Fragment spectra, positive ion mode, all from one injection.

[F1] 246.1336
100.0757=80.6 C5H10NO+,192.1019=1.8,209.1649=4.5,210.1126=11.2 C11H16NO3+ loss of 2 H2O,210.1681=1.5,
227.1753=2.4,228.1231=100.0 C11H18NO4+ loss of H2O,228.1608=1.4,228.1805=1.5,229.1263=2.1,
229.1629=14.5
What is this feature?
Likely formula C11H19NO5 ([M+H]+, ion C11H20NO5+). Confidence 0.88. tR 23.3 min.

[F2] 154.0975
84.0807=19.2 C5H10N+ loss of C2H2N2O,109.0760=1.7,111.0917=21.2 C6H11N2+ loss of HNCO,126.1026=12.1 C6H12N3+ loss of CO,127.0867=8.1 C6H11N2O+ loss of HCN,
137.0710=100.0 C7H9N2O+ loss of NH3
Which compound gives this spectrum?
Composition C7H12N3O+; not identified further. Confidence 1.00. tR 23.4 min.

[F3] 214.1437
69.0699=3.0,86.0964=7.0 C5H12N+,96.0808=10.6 C6H10N+,97.0648=1.2,100.0757=1.8,
114.0914=35.9 C6H12NO+,115.0753=9.7 C6H11O2+ loss of C5H9NO,128.0706=4.4 C6H10NO2+ loss of C5H10O,132.1020=1.6,140.0707=2.3,
158.0270=1.2,168.1384=3.1,196.0954=1.9,196.1332=100.0 C11H18NO2+ loss of H2O,214.1438=35.1 C11H20NO3+ precursor
Best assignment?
Likely formula C11H19NO3 ([M+H]+, ion C11H20NO3+). Confidence 0.92. tR 23.5 min.

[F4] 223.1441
96.0807=7.0 C6H10N+,110.0600=3.1,113.1073=14.9 C6H13N2+,177.1385=2.9,179.1543=5.1 C11H19N2+ loss of CO2,
195.1492=100.0 C11H19N2O+ loss of CO,205.1335=58.8 C12H17N2O+ loss of H2O,223.1441=1.5 C12H19N2O2+ precursor
Annotation?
Composition C12H19N2O2+; not identified further. Confidence 0.98. tR 23.7 min.

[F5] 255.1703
83.0855=7.1 C6H11+,128.1070=100.0 C7H14NO+,145.1336=2.6,209.1648=2.2,210.1489=5.2 C12H20NO2+ loss of CH3NO,
211.1804=2.3,219.1128=13.9,227.1755=39.8 C12H23N2O2+ loss of CO,237.1234=20.1,237.1598=29.2 C13H21N2O2+ loss of H2O,
238.1074=3.4
Best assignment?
Composition C13H23N2O3+; not identified further. Confidence 0.99. tR 24.3 min.

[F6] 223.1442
96.0808=8.8 C6H10N+,110.0601=2.7,113.1074=15.4 C6H13N2+,177.1386=3.0,179.1544=5.5 C11H19N2+ loss of CO2,
195.1492=100.0 C11H19N2O+ loss of CO,205.1335=61.9 C12H17N2O+ loss of H2O,207.0324=1.1,223.1440=2.4 C12H19N2O2+ precursor
Which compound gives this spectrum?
Composition C12H19N2O2+; not identified further. Confidence 0.98. tR 24.3 min.

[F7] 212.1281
76.9653=1.0,79.0541=8.2 C6H7+,81.0698=78.8 C6H9+,84.0807=8.5 C5H10N+,85.0648=6.3 C5H9O+,
86.0600=7.9 C4H8NO+,96.0446=3.0,98.0964=20.5 C6H12N+,99.0804=91.7 C6H11O+,100.1122=1.2,
111.0441=1.2,112.0756=2.0,114.0550=100.0 C5H8NO2+ loss of C6H10O,114.0912=2.5,126.0548=1.6,
126.1277=3.0,128.0706=7.2 C6H10NO2+ loss of C5H8O,140.0706=1.1,152.0707=1.6,152.1069=2.4,
166.1225=4.2 C10H16NO+ loss of CH2O2,167.1543=4.3,178.0809=1.0,182.1176=13.2 C10H16NO2+ loss of CH2O,183.1856=4.7,
184.0873=5.4,184.1333=94.3 C10H18NO2+ loss of CO,193.1336=2.9,193.9064=4.3,193.9302=2.8,
193.9566=1.9,194.1176=55.3 C11H16NO2+ loss of H2O,194.1547=1.1,195.1206=4.1,203.0832=3.0,
212.1282=3.2 C11H18NO3+ precursor
Identity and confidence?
Composition C11H18NO3+; not identified further. Confidence 1.00. tR 24.5 min.

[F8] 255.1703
83.0855=9.2 C6H11+,128.1070=100.0 C7H14NO+,145.1335=2.9,209.1648=2.3,210.1489=6.0 C12H20NO2+ loss of CH3NO,
211.1805=2.9,219.1128=7.0,227.1754=42.6 C12H23N2O2+ loss of CO,237.1233=9.2,237.1598=29.3 C13H21N2O2+ loss of H2O,
238.1071=1.0
Annotation?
Composition C13H23N2O3+; not identified further. Confidence 0.99. tR 24.8 min.

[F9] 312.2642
100.1121=5.8 C6H14N+,117.1385=0.9,166.1590=2.6,168.1388=0.9,168.1747=50.4 C11H22N+,
176.0217=1.1,182.1542=0.8,185.2013=8.9 C11H25N2+,196.1334=0.9,209.1649=75.4 C12H21N2O+,
210.1488=7.3 C12H20NO2+,212.1644=1.9,226.1912=1.1,227.1755=23.5 C12H23N2O2+ loss of C5H11N,239.9844=1.4,
240.1709=1.4,244.2021=39.2 C12H26N3O2+ loss of C5H8,249.9689=1.1,250.0763=0.8,266.9471=1.7,
267.1348=0.8,268.0869=0.9,277.2275=3.2 C17H29N2O+ loss of H2O + NH3,282.0664=1.1,294.0662=2.9,
294.1448=1.3,294.2167=1.0,294.2541=7.1 C17H32N3O+ loss of H2O,295.1652=24.5,295.2000=1.6,
295.2380=35.3 C17H31N2O2+ loss of NH3,312.2645=100.0 C17H34N3O2+ precursor
What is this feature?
Likely formula C17H33N3O2 ([M+H]+, ion C17H34N3O2+). Confidence 0.87. tR 26.5 min.

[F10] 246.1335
100.0757=3.9,114.0914=10.1 C6H12NO+,210.1125=10.4 C11H16NO3+ loss of 2 H2O,227.8838=1.2,228.1230=100.0 C11H18NO4+ loss of H2O,
229.1264=3.4,229.1628=1.2
Identity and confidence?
Likely formula C11H19NO5 ([M+H]+, ion C11H20NO5+). Confidence 0.72. tR 27.0 min.
Structure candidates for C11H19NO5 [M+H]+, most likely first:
- 6-(4-carboxybutanoylamino)hexanoic acid, O=C(O)CCCCCNC(=O)CCCC(=O)O (in silico) (10%)
- something else (90%)

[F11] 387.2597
244.2021=14.1 C12H26N3O2+,260.1969=5.4 C12H26N3O3+,307.2014=2.0,324.2282=6.8 C17H30N3O3+ loss of CH5NO2,325.2121=2.0,
352.2231=5.1 C18H30N3O4+ loss of H2O + NH3,353.2071=33.3,369.2497=30.2 C18H33N4O4+ loss of H2O,370.2335=100.0 C18H32N3O5+ loss of NH3
Best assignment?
Likely formula C18H34N4O5 ([M+H]+, ion C18H35N4O5+). Class: Carboxylic acids and derivatives. Confidence 0.98. tR 27.3 min.

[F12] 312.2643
100.1121=6.6 C6H14N+,139.0868=1.3,166.1591=2.2,168.1386=1.1,168.1747=53.7 C11H22N+,
176.0213=1.1,185.2012=9.5 C11H25N2+,209.1648=90.1 C12H21N2O+,210.1488=7.0 C12H20NO2+,212.1644=1.8,
225.1599=1.0,226.1911=1.2,227.1754=24.0 C12H23N2O2+ loss of C5H11N,239.9841=2.1,240.1705=1.5,
244.2020=40.0 C12H26N3O2+ loss of C5H8,266.9471=2.1,268.0877=1.0,277.2272=3.6 C17H29N2O+ loss of H2O + NH3,294.0661=2.5,
294.1453=1.1,294.2539=9.1 C17H32N3O+ loss of H2O,295.0569=1.6,295.1486=26.9,295.1649=20.1,
295.2014=5.1,295.2380=34.6 C17H31N2O2+ loss of NH3,312.2645=100.0 C17H34N3O2+ precursor
What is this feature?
Likely formula C17H33N3O2 ([M+H]+, ion C17H34N3O2+). Confidence 0.86. tR 27.4 min.

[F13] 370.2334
180.1384=2.7,182.1540=2.9,198.1489=5.3 C11H20NO2+,207.1493=1.0,208.1333=12.1 C12H18NO2+,
209.1649=1.8,210.1489=16.3 C12H20NO2+,225.1598=9.2 C12H21N2O2+,226.1438=6.8 C12H20NO3+,227.1754=3.5,
228.1595=3.8,242.1863=7.8 C12H24N3O2+,243.1704=4.8 C12H23N2O3+,244.2022=1.0,245.1858=1.7,
293.1860=7.9 C16H25N2O3+ loss of C2H7NO2,306.2175=1.8,307.2017=23.2 C17H27N2O3+ loss of CH5NO2,309.2170=1.3,324.2282=10.8 C17H30N3O3+ loss of CH2O2,
325.2121=8.8 C17H29N2O4+ loss of CH3NO,334.2125=5.4 C18H28N3O3+ loss of 2 H2O,335.1965=13.1 C18H27N2O4+ loss of H2O + NH3,351.2393=1.3,352.2232=36.8 C18H30N3O4+ loss of H2O,
353.2070=100.0 C18H29N2O5+ loss of NH3,370.2336=47.0 C18H32N3O5+ precursor
Identity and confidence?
Composition C18H32N3O5+; not identified further. Confidence 0.98. tR 27.8 min.

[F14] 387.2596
227.1756=1.2,243.1705=1.0,244.2021=22.0 C12H26N3O2+,260.1970=11.9 C12H26N3O3+,307.2018=9.6 C17H27N2O3+ loss of CH8N2O2,
324.2283=18.8 C17H30N3O3+ loss of CH5NO2,325.2122=7.6 C17H29N2O4+ loss of CH6N2O,352.2234=11.3 C18H30N3O4+ loss of H2O + NH3,353.2072=41.2,369.2498=21.6 C18H33N4O4+ loss of H2O,
370.2335=100.0 C18H32N3O5+ loss of NH3,387.2601=17.4 C18H35N4O5+ precursor
Annotation?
Likely formula C18H34N4O5 ([M+H]+, ion C18H35N4O5+). Class: Carboxylic acids and derivatives. Confidence 0.98. tR 27.9 min.

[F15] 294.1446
106.0651=5.4 C7H8N+,111.0441=2.1,122.0601=4.7 C7H8NO+,124.0757=13.1 C7H10NO+,128.0707=3.3,
132.0444=7.5 C8H6NO+,139.0865=2.7,140.0707=6.6 C7H10NO2+,149.0710=45.8 C8H9N2O+,150.0550=4.1 C8H8NO2+,
157.0971=2.8,166.0975=23.1 C8H12N3O+,167.0815=44.3 C8H11N2O2+,184.1081=26.5 C8H14N3O2+,185.0921=6.0 C8H13N2O3+,
194.1176=7.3 C11H16NO2+,202.1075=3.5,206.1177=2.4,215.1179=29.9 C13H15N2O+ loss of CH5NO3,222.1129=2.4,
223.1309=2.7,224.1283=2.8,241.0971=2.6,243.1465=25.7,244.1492=2.3,
248.1393=7.7 C13H18N3O2+ loss of CH2O2,249.1234=4.0 C13H17N2O3+ loss of CH3NO,250.1551=14.3 C13H20N3O2+ loss of CO2,251.1391=4.0 C13H19N2O3+ loss of HNCO,258.1236=4.4 C14H16N3O2+ loss of 2 H2O,
259.1078=29.6 C14H15N2O3+ loss of H2O + NH3,265.1598=5.2,266.1499=51.9 C13H20N3O3+ loss of CO,267.1340=54.6 C13H19N2O4+ loss of HCN,276.1342=100.0 C14H18N3O3+ loss of H2O,
277.1181=10.4 C14H17N2O4+ loss of NH3
What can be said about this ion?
Likely formula C14H19N3O4 ([M+H]+, ion C14H20N3O4+). Confidence 0.83. tR 28.1 min.

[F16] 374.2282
244.2021=15.9 C12H26N3O2+,247.1652=8.4 C11H23N2O4+,310.2126=1.2,311.1964=2.2,321.1810=26.6 C17H25N2O4+ loss of 2 H2O + NH3,
338.2074=51.7 C17H28N3O4+ loss of 2 H2O,339.1914=74.6 C17H27N2O5+ loss of H2O + NH3,356.2181=62.3 C17H30N3O5+ loss of H2O,357.2019=100.0 C17H29N2O6+ loss of NH3
Identity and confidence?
Likely formula C17H31N3O6 ([M+H]+, ion C17H32N3O6+). Confidence 0.93. tR 28.3 min.

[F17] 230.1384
84.0806=1.5,108.0443=9.9 C6H6NO+,109.0477=7.3,114.0913=14.8 C6H12NO+,128.0708=1.1,
162.0761=2.8,170.1175=10.3 C9H16NO2+ loss of C2H4O2,185.0711=1.3,194.1177=2.6,200.0950=1.1,
202.0976=1.6,209.1650=1.1,210.1683=9.1,211.1717=8.4,212.0826=1.7,
212.0892=1.5,212.0967=1.2,212.1281=100.0 C11H18NO3+ loss of H2O,212.1741=11.8,213.0659=5.6,
213.1310=5.2
Which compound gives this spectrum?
Composition C11H20NO4+; not identified further. Confidence 0.93. tR 28.8 min.

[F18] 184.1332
74.0963=4.3 C4H12N+,85.0648=9.2 C5H9O+ loss of C5H9NO,100.0756=1.3,105.0334=4.7,106.0368=1.8,
110.0600=3.4,138.1277=17.9 C9H16N+ loss of CH2O2,140.1433=1.4,156.1383=100.0 C9H18NO+ loss of CO,165.9016=2.1,
166.1227=46.6 C10H16NO+ loss of H2O,167.1542=1.2,184.1332=2.1 C10H18NO2+ precursor
Which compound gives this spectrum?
Composition C10H18NO2+; not identified further. Confidence 1.00. tR 28.8 min.

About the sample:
Source given for the study: environmental samples
Mass spectrometer: LTQ Orbitrap Velos Pro
Preparation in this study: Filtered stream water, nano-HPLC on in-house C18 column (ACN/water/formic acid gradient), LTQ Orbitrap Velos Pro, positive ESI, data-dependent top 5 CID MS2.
Time: day 0
Material: stream water
Microcosm type: abiotic
Setting: Laurel stream
Treatment: DBNPA biocide
Health: hydraulic fracturing impacted
Project: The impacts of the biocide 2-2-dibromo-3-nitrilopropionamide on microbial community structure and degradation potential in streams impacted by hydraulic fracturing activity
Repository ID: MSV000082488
